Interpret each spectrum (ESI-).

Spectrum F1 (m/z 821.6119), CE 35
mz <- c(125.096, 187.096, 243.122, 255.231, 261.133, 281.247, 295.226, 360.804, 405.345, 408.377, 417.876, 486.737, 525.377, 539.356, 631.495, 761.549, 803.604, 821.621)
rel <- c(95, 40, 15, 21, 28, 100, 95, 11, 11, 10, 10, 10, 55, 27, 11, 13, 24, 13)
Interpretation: Ion formula C48H85O10-; adduct and structure open. Elutes at 310 s.

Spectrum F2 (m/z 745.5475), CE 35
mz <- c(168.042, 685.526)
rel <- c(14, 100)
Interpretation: SM 34:2;O2, C39H77N2O6P, [M+HCOO]-; sphingomyelin by its class-specific fragments. Sum composition; the individual chains are not resolved. Elutes at 336 s.

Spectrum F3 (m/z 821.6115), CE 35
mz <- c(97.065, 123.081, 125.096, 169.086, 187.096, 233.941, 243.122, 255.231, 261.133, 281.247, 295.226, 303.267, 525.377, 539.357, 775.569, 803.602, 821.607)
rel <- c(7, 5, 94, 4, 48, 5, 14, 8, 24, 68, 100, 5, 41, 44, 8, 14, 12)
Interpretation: Ion formula C48H85O10-; adduct and structure open. Elutes at 297 s.

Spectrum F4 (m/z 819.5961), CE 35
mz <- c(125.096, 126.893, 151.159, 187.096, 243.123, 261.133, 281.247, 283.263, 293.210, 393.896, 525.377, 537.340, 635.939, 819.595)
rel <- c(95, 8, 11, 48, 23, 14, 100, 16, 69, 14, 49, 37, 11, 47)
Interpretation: Ion formula C48H83O10-; adduct and structure open. Class: Glycerolipids. Elutes at 277 s.

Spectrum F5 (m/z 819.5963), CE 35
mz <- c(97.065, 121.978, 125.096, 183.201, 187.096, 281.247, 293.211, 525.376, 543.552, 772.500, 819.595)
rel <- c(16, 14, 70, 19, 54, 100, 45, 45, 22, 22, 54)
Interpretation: Ion formula C48H83O10-; adduct and structure open. Class: Glycerolipids. Elutes at 281 s.

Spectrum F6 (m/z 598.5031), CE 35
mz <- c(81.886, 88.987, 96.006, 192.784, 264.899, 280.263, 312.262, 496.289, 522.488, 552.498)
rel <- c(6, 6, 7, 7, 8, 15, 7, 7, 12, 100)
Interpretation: Ion formula C35H68NO6-; adduct and structure open. Elutes at 367 s.

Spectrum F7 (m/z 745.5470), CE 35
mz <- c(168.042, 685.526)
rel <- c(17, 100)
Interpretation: SM 34:2;O2, C39H77N2O6P, [M+HCOO]-; sphingomyelin by its class-specific fragments. Only the total of carbons and double bonds is known. Elutes at 333 s.

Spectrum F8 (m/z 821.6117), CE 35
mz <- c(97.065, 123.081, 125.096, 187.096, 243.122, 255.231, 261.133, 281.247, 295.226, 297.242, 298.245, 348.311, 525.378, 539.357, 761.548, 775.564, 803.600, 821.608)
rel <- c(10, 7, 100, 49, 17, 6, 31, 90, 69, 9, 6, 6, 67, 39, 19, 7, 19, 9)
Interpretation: Ion formula C48H85O10-; adduct and structure open. Elutes at 306 s.

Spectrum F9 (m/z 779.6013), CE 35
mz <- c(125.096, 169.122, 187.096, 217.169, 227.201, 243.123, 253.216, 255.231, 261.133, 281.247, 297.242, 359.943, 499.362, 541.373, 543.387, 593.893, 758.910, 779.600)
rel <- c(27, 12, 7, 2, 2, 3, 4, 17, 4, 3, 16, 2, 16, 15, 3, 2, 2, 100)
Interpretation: Ion C46H83O9-, likely [M-H]- of C46H84O9; structure open. Elutes at 365 s.

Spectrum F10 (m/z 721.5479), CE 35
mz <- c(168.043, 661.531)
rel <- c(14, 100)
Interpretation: [M+HCOO]- of SM 32:0;O2, C37H77N2O6P (rule-based lipid annotation). Elutes at 347 s.

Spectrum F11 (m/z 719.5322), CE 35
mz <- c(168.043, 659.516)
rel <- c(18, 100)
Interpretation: Level 3: SM 32:1;O2 | C37H75N2O6P | [M+HCOO]-. Only the total of carbons and double bonds is known. Elutes at 323 s.

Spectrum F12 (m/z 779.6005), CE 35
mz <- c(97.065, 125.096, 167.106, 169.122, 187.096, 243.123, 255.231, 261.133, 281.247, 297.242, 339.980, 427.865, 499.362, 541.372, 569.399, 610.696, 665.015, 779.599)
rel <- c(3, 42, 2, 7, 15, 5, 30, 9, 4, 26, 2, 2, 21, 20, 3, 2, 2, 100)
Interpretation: Ion C46H83O9-, likely [M-H]- of C46H84O9; structure open. Elutes at 368 s.

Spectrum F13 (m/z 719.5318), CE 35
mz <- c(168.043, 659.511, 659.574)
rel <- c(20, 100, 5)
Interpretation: Lipid: SM 32:1;O2 (C37H75N2O6P, [M+HCOO]-). Elutes at 326 s.

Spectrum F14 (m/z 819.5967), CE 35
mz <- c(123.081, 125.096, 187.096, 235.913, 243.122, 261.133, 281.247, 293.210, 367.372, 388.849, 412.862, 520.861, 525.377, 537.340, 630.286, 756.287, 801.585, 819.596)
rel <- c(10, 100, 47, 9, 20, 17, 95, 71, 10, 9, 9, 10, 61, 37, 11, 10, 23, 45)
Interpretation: Ion formula C48H83O10-; adduct and structure open. Class: Glycerolipids. Elutes at 274 s.

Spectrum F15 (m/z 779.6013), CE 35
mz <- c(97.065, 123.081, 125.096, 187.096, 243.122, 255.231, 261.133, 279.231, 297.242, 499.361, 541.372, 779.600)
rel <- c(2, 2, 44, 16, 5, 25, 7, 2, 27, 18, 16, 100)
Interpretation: Ion C46H83O9-, likely [M-H]- of C46H84O9; structure open. Elutes at 303 s.

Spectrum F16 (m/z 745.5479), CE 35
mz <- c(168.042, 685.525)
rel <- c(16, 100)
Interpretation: [M+HCOO]- of SM 34:2;O2, C39H77N2O6P. Elutes at 330 s.

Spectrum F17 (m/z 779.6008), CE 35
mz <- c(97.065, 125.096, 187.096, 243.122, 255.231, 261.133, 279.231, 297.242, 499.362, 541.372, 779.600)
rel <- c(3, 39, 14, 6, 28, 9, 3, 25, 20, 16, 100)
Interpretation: Ion C46H83O9-, likely [M-H]- of C46H84O9; structure open. Elutes at 309 s.

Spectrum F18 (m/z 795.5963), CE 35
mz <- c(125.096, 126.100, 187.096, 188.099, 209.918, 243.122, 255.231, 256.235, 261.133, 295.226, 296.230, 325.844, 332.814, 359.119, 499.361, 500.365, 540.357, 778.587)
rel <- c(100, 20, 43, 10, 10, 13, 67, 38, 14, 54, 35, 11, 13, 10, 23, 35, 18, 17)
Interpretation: Ion formula C46H83O10-; adduct and structure open. Elutes at 303 s.

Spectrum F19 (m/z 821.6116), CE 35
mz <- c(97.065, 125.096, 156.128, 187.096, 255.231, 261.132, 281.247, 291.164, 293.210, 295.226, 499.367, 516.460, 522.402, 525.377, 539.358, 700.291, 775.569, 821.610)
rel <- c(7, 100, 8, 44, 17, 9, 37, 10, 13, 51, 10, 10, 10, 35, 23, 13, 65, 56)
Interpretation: Ion formula C48H85O10-; adduct and structure open. Elutes at 284 s.

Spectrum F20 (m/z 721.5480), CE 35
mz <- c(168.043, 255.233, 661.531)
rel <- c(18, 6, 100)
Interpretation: sphingomyelin; SM 32:0;O2; C37H77N2O6P; [M+HCOO]-. Elutes at 341 s.

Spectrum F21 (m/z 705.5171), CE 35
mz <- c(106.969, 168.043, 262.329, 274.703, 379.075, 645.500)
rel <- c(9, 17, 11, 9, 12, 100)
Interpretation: SM 31:1;O2, C36H73N2O6P, [M+HCOO]-; sphingomyelin by its class-specific fragments. Sum composition; the individual chains are not resolved. Elutes at 286 s.

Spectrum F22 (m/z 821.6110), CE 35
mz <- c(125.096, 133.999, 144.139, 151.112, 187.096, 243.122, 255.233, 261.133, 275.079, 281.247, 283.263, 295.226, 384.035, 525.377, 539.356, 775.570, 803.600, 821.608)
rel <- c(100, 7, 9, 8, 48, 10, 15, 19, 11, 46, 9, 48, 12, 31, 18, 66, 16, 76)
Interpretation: Ion formula C48H85O10-; adduct and structure open. Elutes at 280 s.

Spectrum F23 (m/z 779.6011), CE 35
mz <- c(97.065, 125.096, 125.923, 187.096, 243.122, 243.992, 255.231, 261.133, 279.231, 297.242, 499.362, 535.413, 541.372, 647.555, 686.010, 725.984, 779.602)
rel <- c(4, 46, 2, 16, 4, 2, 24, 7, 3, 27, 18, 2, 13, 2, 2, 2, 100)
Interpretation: Ion C46H83O9-, likely [M-H]- of C46H84O9; structure open. Elutes at 296 s.

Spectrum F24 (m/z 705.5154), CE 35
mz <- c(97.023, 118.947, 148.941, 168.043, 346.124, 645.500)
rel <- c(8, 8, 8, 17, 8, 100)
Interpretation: SM 31:1;O2, C36H73N2O6P, [M+HCOO]-; sphingomyelin by its class-specific fragments. Sum composition; the individual chains are not resolved. Elutes at 280 s.

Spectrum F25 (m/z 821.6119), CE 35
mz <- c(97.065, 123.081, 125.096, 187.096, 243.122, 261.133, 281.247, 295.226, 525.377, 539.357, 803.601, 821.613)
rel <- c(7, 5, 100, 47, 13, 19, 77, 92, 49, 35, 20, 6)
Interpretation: Ion formula C48H85O10-; adduct and structure open. Elutes at 303 s.

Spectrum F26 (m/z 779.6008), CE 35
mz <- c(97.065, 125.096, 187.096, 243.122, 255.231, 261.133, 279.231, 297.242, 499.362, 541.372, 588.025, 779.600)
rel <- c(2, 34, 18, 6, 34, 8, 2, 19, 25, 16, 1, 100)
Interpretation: Ion C46H83O9-, likely [M-H]- of C46H84O9; structure open. Elutes at 316 s.

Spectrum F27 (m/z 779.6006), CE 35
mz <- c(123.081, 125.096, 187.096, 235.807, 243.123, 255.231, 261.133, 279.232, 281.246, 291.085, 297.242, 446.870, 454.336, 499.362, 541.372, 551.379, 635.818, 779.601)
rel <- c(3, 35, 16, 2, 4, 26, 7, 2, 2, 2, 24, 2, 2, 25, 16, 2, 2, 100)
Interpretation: Ion C46H83O9-, likely [M-H]- of C46H84O9; structure open. Elutes at 299 s.

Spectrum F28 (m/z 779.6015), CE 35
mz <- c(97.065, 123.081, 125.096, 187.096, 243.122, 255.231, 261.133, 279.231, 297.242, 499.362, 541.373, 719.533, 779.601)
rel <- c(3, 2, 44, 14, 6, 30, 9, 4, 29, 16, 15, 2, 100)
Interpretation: Ion C46H83O9-, likely [M-H]- of C46H84O9; structure open. Elutes at 286 s.

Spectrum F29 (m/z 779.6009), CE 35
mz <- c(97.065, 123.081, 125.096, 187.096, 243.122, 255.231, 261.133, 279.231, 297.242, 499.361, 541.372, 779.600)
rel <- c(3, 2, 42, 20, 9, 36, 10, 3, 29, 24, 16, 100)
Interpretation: Ion C46H83O9-, likely [M-H]- of C46H84O9; structure open. Elutes at 313 s.

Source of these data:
Organism: Homo sapiens
MS platform: Obitrap ID-X Tribrid
Run details: time: 2-10 days (fresh, pre-placement); material: tibial bone; clinical group: deceased body donor; decomposition stage: Fresh; method: HILIC, negative ESI, metabolomics
Dataset: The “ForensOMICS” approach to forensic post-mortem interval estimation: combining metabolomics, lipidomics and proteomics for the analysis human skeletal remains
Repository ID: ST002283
